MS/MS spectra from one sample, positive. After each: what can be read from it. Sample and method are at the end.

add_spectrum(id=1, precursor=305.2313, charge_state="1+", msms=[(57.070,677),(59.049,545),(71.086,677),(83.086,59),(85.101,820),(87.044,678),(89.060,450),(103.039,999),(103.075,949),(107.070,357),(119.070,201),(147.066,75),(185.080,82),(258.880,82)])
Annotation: Ion formula probably C16H33O5+. Elutes at 6.1 min.
Possible structures for C16H32O5 [M+H]+ (probability): 2-[2-(2-decoxyethoxy)ethoxy]acetic acid, CCCCCCCCCCOCCOCCOCC(=O)O (in silico) (0.15); none of these (0.85)

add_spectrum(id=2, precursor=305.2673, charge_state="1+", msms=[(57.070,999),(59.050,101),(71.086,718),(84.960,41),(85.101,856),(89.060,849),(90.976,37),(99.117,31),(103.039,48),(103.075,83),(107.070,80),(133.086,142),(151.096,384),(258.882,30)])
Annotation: Ion formula C17H37O4+; adduct and structure open. Class: Organooxygen compounds. Elutes at 6.2 min.

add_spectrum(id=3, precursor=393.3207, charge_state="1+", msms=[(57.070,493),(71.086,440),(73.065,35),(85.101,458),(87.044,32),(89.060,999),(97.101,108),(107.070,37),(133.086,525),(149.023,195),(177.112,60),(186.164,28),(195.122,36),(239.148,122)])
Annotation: Ion formula C21H45O6+; adduct and structure open. Class: Organooxygen compounds. Elutes at 6.2 min.

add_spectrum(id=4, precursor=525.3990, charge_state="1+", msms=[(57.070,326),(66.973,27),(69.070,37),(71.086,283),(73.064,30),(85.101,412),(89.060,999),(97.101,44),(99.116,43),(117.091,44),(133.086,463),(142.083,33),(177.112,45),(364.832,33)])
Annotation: Ion C27H57O9+, likely [M+H]+ of C27H56O9; structure open. Class: Organooxygen compounds. Elutes at 6.3 min.
Possible structures for C27H56O9 [M+H]+ (probability): CCCCCCCCCCCOCCOCCOCCOCCOCCOCCOCCOCCO (0.43); none of these (0.57)

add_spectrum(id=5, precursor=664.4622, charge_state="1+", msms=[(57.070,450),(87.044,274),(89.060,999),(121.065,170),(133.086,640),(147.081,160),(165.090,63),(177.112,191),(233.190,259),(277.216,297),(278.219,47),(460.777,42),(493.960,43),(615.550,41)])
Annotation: Ion C34H66NO11+, likely [M+NH4]+ of C34H62O11; structure open. Elutes at 6.3 min.
Possible structures for C34H62O11 [M+NH4]+ (probability): Oxtoxynol-10, CC(C)(C)CC(C)(C)c1ccc(OCCOCCOCCOCCOCCOCCOCCOCCOCCOCCO)cc1 (0.48); CCCCCCCCc1ccc(OCCOCCOCCOCCOCCOCCOCCOCCOCCOCCO)cc1 (0.10); none of these (0.42)

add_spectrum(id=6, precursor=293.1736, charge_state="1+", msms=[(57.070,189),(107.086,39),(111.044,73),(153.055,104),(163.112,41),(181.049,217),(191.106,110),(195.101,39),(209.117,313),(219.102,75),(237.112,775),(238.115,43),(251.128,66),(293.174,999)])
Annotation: Ion formula C17H25O4+; adduct and structure open. Elutes at 6.4 min.

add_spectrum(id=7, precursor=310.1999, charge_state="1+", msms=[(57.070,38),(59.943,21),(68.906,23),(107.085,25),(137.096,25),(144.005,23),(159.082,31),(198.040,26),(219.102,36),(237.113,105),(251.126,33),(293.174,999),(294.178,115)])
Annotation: Fragments: 293.174 C17H25O4+, 237.113 C13H17O4+. Ion formula C17H28NO4+; adduct and structure open. Elutes at 6.4 min.

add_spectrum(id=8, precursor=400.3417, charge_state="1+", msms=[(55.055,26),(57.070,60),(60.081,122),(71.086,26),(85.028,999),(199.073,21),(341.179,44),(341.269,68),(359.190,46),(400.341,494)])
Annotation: Ion formula C23H46NO4+; adduct and structure open. Class: Fatty Acyls. Elutes at 6.5 min.

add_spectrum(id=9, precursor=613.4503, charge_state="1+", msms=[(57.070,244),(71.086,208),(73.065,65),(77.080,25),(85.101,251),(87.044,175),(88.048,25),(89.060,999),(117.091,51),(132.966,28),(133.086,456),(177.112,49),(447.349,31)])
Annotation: Main product ions: 133.086 C6H13O3+, 89.060 C4H9O2+, 85.101 C6H13+, 57.070 C4H9+. Ion C31H65O11+, likely [M+H]+ of C31H64O11; structure open. Class: Organooxygen compounds. Elutes at 6.6 min.
Possible structures for C31H64O11 [M+H]+ (probability): CCCCCCCCCCCOCCOCCOCCOCCOCCOCCOCCOCCOCCOCCO (0.17); CCCCCCCCCCOCCCOCCOCCOCCOCCOCCOCCOCCOCCOCCO (in silico) (0.06); CCCCCCCCCCOCC(C)OCCOCCOCCOCCOCCOCCOCCOCCOCCO (in silico) (0.03); none of these (0.74)

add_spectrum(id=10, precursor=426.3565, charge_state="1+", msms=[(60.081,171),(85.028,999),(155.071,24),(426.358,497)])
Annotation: Assigned ions: 85.028 C4H5O2+, 60.081 C3H10N+. Lipid: CAR 18:1 (C25H47NO4, [M+H]+). Elutes at 6.6 min.

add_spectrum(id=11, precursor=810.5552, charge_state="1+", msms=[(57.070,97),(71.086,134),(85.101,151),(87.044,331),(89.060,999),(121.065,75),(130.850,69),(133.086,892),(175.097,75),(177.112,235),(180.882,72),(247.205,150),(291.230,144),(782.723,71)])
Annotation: Fragment formulas: 133.086 C6H13O3+, 89.060 C4H9O2+, 87.044 C4H7O2+. Ion C41H80NO14+, likely [M+NH4]+ of C41H76O14; structure open. Class: Phenol ethers. Elutes at 6.7 min.
Possible structures for C41H76O14 [M+NH4]+ (probability): CCCCCCCCCc1ccc(OCCOCCOCCOCCOCCOCCOCCOCCOCCOCCOCCOCCOCCO)cc1 (0.46); CCCCCCC(C)(C)c1ccc(OCCOCCOCCOCCOCCOCCOCCOCCOCCOCCOCCOCCOCCO)cc1 (0.07); CCC(C)CCC(CC)c1ccc(OCCOCCOCCOCCOCCOCCOCCOCCOCCOCCOCCOCCOCCO)cc1 (0.05); CCCCCC(C)(CC)c1ccc(OCCOCCOCCOCCOCCOCCOCCOCCOCCOCCOCCOCCOCCO)cc1 (0.04); none of these (0.38)

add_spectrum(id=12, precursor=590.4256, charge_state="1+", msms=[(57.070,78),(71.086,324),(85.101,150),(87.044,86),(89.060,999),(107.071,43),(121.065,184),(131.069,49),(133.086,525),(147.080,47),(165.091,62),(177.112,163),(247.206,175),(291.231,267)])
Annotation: Ion C31H60NO9+, likely [M+NH4]+ of C31H56O9; structure open. Class: Phenol ethers. Elutes at 6.7 min.
Possible structures for C31H56O9 [M+NH4]+ (probability): CCCCCCCCCc1ccc(OCCOCCOCCOCCOCCOCCOCCOCCO)cc1 (0.42); CCCCCCC(C)(C)c1ccc(OCCOCCOCCOCCOCCOCCOCCOCCO)cc1 (0.07); CCC(C)CCC(CC)c1ccc(OCCOCCOCCOCCOCCOCCOCCOCCO)cc1 (0.03); none of these (0.48)

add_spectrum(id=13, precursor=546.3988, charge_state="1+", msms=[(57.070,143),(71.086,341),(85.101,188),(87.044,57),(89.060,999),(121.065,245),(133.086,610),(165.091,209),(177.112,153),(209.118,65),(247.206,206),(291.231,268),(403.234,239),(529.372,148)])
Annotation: Ion C29H56NO8+, likely [M+NH4]+ of C29H52O8; structure open. Class: Phenol ethers. Elutes at 6.8 min.
Possible structures for C29H52O8 [M+NH4]+ (probability): CCCCCCCCCc1ccc(OCCOCCOCCOCCOCCOCCOCCO)cc1 (0.49); CCCCCCC(C)(C)c1ccc(OCCOCCOCCOCCOCCOCCOCCO)cc1 (0.06); CCC(C)CCC(CC)c1ccc(OCCOCCOCCOCCOCCOCCOCCO)cc1 (0.05); CC(C)CCCCCCc1ccc(OCCOCCOCCOCCOCCOCCOCCO)cc1 (0.03); none of these (0.37)

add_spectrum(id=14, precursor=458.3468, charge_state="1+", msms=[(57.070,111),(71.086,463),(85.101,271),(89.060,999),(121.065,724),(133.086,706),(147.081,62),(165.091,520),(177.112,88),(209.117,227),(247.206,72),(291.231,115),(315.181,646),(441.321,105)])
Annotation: Ion formula C25H48NO6+; adduct and structure open. Class: Benzene and substituted derivatives. Elutes at 6.8 min.

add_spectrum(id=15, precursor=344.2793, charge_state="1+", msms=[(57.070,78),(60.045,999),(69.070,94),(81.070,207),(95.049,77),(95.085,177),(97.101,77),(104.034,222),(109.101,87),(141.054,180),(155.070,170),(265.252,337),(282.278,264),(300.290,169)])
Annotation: Ion formula probably C19H38NO4+. Elutes at 6.9 min.

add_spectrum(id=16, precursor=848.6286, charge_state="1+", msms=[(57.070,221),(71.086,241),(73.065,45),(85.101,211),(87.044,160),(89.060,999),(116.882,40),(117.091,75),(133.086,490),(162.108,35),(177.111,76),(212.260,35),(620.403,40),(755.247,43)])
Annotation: Ion C42H90NO15+, likely [M+NH4]+ of C42H86O15; structure open. Class: Organooxygen compounds. Elutes at 7.5 min.
Possible structures for C42H86O15 [M+NH4]+ (probability): CCCCCCCCCCCCCCOCCOCCOCCOCCOCCOCCOCCOCCOCCOCCOCCOCCOCCOCCO (0.30); none of these (0.70)

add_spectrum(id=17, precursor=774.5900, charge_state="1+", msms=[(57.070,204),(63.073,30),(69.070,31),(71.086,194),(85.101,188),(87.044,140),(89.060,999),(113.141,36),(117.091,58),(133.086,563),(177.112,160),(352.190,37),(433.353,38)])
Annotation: Assigned ions: 133.086 C6H13O3+, 89.060 C4H9O2+, 57.070 C4H9+. Ion C39H84NO13+, likely [M+NH4]+ of C39H80O13; structure open. Class: Organooxygen compounds. Elutes at 7.9 min.
Possible structures for C39H80O13 [M+NH4]+ (probability): CCCCCCCCCCCCCCCOCCOCCOCCOCCOCCOCCOCCOCCOCCOCCOCCOCCO (0.49); none of these (0.51)

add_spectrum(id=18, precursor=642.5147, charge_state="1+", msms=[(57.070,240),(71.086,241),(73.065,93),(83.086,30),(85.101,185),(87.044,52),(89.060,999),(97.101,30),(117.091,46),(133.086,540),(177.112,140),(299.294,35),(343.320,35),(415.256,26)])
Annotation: Level 3: related to the [M+NH4]+ ion of Polidocanol, CCCCCCCCCCCCOCCOCCOCCOCCOCCOCCOCCOCCOCCO, with +C3H6 (+42.0470 Da). Formula C33H68O10, [M+NH4]+. Most simply C3H6 more (longer chain), position undetermined. The formula is firmer than the structure. Elutes at 8.0 min.

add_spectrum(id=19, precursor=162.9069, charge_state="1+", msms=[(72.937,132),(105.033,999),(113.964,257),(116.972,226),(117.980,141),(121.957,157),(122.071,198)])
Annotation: Unassigned. Elutes at 8.0 min.

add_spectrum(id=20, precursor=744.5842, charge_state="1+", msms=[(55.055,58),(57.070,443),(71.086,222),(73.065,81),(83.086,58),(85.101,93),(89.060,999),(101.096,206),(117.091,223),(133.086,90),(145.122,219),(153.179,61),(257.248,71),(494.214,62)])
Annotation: Peaks explained: 89.060 C4H9O2+, 57.070 C4H9+. Ion C38H82NO12+, likely [M+NH4]+ of C38H78O12; structure open. Class: Organooxygen compounds. Elutes at 8.1 min.
Possible structures for C38H78O12 [M+NH4]+ (probability): CCCCCCCCCCCCOCCOCCOCCOCCOCCOCCOCCOCCOCCOCCOCCOCCCC (0.48); CCCCCCCCCCCCCCCCOCCOCCOCCOCCOCCOCCOCCOCCOCCOCCOCCO (0.14); none of these (0.38)

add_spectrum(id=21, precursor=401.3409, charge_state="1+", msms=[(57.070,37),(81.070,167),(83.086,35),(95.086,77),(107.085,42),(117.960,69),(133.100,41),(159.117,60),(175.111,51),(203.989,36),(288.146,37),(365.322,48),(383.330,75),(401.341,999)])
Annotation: Fragment formulas: 95.086 C7H11+, 81.070 C6H9+. Ion formula C27H45O2+; adduct and structure open. Class: Steroids and steroid derivatives. Elutes at 8.7 min.

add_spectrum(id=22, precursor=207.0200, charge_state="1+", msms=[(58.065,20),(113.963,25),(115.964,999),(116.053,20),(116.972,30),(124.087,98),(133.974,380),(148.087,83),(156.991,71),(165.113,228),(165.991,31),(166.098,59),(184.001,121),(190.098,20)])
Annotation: Unassigned. Elutes at 9.2 min.

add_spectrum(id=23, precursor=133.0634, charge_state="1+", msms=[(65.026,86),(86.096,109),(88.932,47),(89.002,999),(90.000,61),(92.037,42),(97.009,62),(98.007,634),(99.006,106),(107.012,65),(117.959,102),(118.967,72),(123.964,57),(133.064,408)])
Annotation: No confident match or formula. Elutes at 10.4 min.

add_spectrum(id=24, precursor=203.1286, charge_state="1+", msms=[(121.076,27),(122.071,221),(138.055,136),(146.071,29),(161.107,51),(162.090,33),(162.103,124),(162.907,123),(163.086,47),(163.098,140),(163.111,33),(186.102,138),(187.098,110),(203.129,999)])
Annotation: Main product ions: 187.098 C10H11N4+, 186.102 C11H12N3+, 163.098 C8H11N4+, 162.103 C9H12N3+, 161.107 C10H13N2+, 122.071 C6H8N3+. Ion formula C11H15N4+; adduct and structure open. Elutes at 11.7 min.

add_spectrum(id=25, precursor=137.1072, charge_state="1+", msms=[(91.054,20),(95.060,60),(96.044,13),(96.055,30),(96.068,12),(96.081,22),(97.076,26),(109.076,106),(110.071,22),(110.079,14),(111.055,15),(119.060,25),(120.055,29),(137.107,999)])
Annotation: Assigned ions: 109.076 C6H9N2+, 97.076 C5H9N2+, 95.060 C5H7N2+. Ion formula C8H13N2+; adduct and structure open. Elutes at 11.8 min.
Possible structures for C8H12N2 [M+H]+ (probability): 2-ethyl-3,5-dimethylpyrazine, CCc1ncc(C)nc1C (0.14); 2,3,5,6-Tetramethylpyrazine, Cc1nc(C)c(C)nc1C (0.06); 3-Ethyl-2,5-dimethylpyrazine, CCc1nc(C)cnc1C (0.06); 2-Isopropyl-5-methylpyrazine, Cc1cnc(C(C)C)cn1 (0.04); 5-Ethyl-2,3-dimethylpyrazine, CCc1cnc(C)c(C)n1 (0.03); none of these (0.67)

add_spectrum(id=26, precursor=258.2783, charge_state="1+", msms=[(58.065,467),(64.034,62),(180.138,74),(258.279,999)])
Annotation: Ion formula C16H36NO+; adduct and structure open. Elutes at 11.8 min.

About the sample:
Source: Homo sapiens
Instrument: Q Exactive
Run details: material: saliva; extract: 80% methanol; time: 10:00 h
Dataset: SEED - Saliva Dataset
